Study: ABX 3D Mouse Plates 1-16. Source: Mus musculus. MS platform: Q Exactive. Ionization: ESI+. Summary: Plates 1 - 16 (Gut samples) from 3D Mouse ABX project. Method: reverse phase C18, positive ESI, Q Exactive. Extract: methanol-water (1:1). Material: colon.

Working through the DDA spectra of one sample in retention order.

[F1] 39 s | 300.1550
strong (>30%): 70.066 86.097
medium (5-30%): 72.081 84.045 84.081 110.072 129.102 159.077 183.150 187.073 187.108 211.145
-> Ion formula C13H22N3O5+; adduct and structure open.
Peak assignments: 70.066 C4H8N+; 72.081 C4H10N+; 84.045 C4H6NO+; 84.081 C5H10N+; 86.097 C5H12N+; 110.072 C5H8N3+; 129.102 C6H13N2O+; 159.077 C6H11N2O3+; 183.150 C10H19N2O+; 187.073 C7H11N2O4+; 187.108 C8H15N2O3+; 211.145 C11H19N2O2+

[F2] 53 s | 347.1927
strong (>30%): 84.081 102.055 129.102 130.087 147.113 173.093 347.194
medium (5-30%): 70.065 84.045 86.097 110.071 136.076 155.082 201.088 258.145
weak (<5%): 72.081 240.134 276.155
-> Level 3: related to the [M+H]+ ion of alanylprolyllysine, CC(N)C(=O)N1CCCC1C(=O)NC(CCCCN)C(=O)O, with +O2 (+31.9898 Da). Likely C14H26N4O6, observed as [M+H]+. The link is tentative.
Peak assignments: 70.065 C4H8N+; 84.081 C5H10N+; 102.055 C4H8NO2+; 129.102 C6H13N2O+; 130.087 C6H12NO2+; 147.113 C6H15N2O2+; 173.093 C7H13N2O3+; 201.088 C8H13N2O4+; 258.145 C11H20N3O4+; 276.155 C11H22N3O5+; 347.194 C14H27N4O6+ precursor

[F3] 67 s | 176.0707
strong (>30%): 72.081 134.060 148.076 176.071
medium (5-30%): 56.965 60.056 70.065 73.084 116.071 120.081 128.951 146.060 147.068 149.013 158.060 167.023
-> Ion formula C10H10NO2+; adduct and structure open. Class: Indoles and derivatives.
Peak assignments: 120.081 C8H10N+; 134.060 C8H8NO+; 146.060 C9H8NO+; 147.068 C9H9NO+•; 148.076 C9H10NO+; 158.060 C10H8NO+; 176.071 C10H10NO2+ precursor

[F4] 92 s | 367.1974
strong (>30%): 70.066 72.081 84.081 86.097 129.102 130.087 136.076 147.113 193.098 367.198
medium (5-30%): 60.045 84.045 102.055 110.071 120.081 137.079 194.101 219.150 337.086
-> Likely formula C17H26N4O5 ([M+H]+, ion C17H27N4O5+). Class: Polypeptides.
Ranked candidates for C17H26N4O5 [M+H]+: 0.48 Gly-Tyr-Lys, NCCCCC(NC(=O)C(Cc1ccc(O)cc1)NC(=O)CN)C(=O)O; 0.05 tyrosylglycyllysine, NCCCCC(NC(=O)CNC(=O)C(N)Cc1ccc(O)cc1)C(=O)O; 0.47 other
Peak assignments: 60.045 C2H6NO+; 70.066 C4H8N+; 72.081 C4H10N+; 84.045 C4H6NO+; 84.081 C5H10N+; 86.097 C5H12N+; 102.055 C4H8NO2+; 110.071 C5H8N3+; 120.081 C8H10N+; 129.102 C6H13N2O+; 130.087 C6H12NO2+; 136.076 C8H10NO+; 147.113 C6H15N2O2+; 193.098 C10H13N2O2+; 219.150 C13H19N2O+; 367.198 C17H27N4O5+ precursor

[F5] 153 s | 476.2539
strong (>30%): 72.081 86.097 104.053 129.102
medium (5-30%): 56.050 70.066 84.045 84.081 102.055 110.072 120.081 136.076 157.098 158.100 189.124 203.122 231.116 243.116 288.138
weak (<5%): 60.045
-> Likely formula C20H37N5O6S ([M+H]+, ion C20H38N5O6S+).
Peak assignments: 56.050 C3H6N+; 60.045 C2H6NO+; 70.066 C4H8N+; 72.081 C4H10N+; 84.045 C4H6NO+; 84.081 C5H10N+; 86.097 C5H12N+; 102.055 C4H8NO2+; 104.053 C4H10NS+; 110.072 C5H8N3+; 120.081 C8H10N+; 129.102 C6H13N2O+; 136.076 C8H10NO+; 157.098 C7H13N2O2+; 189.124 C8H17N2O3+; 203.122 C9H19N2OS+; 231.116 C10H19N2O2S+; 288.138 C12H22N3O3S+

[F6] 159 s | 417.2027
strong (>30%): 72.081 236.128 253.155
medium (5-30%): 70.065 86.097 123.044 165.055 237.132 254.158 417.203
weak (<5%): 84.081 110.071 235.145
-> Likely formula C22H28N2O6 ([M+H]+, ion C22H29N2O6+). Class: Phenols.
Ranked candidates for C22H28N2O6 [M+H]+: 0.20 O=C(CCc1ccc(O)c(O)c1)NCCCCNC(=O)CCc1ccc(O)c(O)c1 (in silico); 0.04 O=C(CCc1ccc(O)cc1O)NCCCCNC(=O)CCc1ccc(O)cc1O; 0.76 other
Peak assignments: 70.065 C4H8N+; 72.081 C4H10N+; 84.081 C5H10N+; 86.097 C5H12N+; 123.044 C7H7O2+; 165.055 C9H9O3+; 235.145 C13H19N2O2+; 236.128 C13H18NO3+; 253.155 C13H21N2O3+; 417.203 C22H29N2O6+ precursor

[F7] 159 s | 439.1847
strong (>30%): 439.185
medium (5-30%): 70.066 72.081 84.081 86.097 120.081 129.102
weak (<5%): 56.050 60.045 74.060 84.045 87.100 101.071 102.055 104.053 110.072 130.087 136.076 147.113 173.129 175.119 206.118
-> Likely formula C22H28N2O6 ([M+Na]+, ion C22H28N2NaO6+). Another ion of the same compound would help confirm this.
Peak assignments: 56.050 C3H6N+; 60.045 C2H6NO+; 70.066 C4H8N+; 72.081 C4H10N+; 74.060 C3H8NO+; 84.045 C4H6NO+; 84.081 C5H10N+; 86.097 C5H12N+; 101.071 C4H9N2O+; 102.055 C4H8NO2+; 120.081 C8H10N+; 129.102 C6H13N2O+; 130.087 C6H12NO2+; 136.076 C8H10NO+; 147.113 C6H15N2O2+; 173.129 C8H17N2O2+; 206.118 C12H16NO2+; 439.185 C22H28N2NaO6+ precursor

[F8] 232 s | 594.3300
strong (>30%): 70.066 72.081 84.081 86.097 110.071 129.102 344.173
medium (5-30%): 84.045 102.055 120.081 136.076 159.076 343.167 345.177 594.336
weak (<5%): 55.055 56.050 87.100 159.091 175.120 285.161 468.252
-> Likely formula C29H47N5O6S ([M+H]+, ion C29H48N5O6S+).
Peak assignments: 55.055 C4H7+; 56.050 C3H6N+; 70.066 C4H8N+; 72.081 C4H10N+; 84.045 C4H6NO+; 84.081 C5H10N+; 86.097 C5H12N+; 102.055 C4H8NO2+; 110.071 C5H8N3+; 120.081 C8H10N+; 129.102 C6H13N2O+; 136.076 C8H10NO+; 159.076 C6H11N2O3+; 159.091 C10H11N2+; 175.120 C6H15N4O2+; 285.161 C17H21N2O2+; 344.173 C17H22N5O3+; 594.336 C29H48N5O6S+ precursor
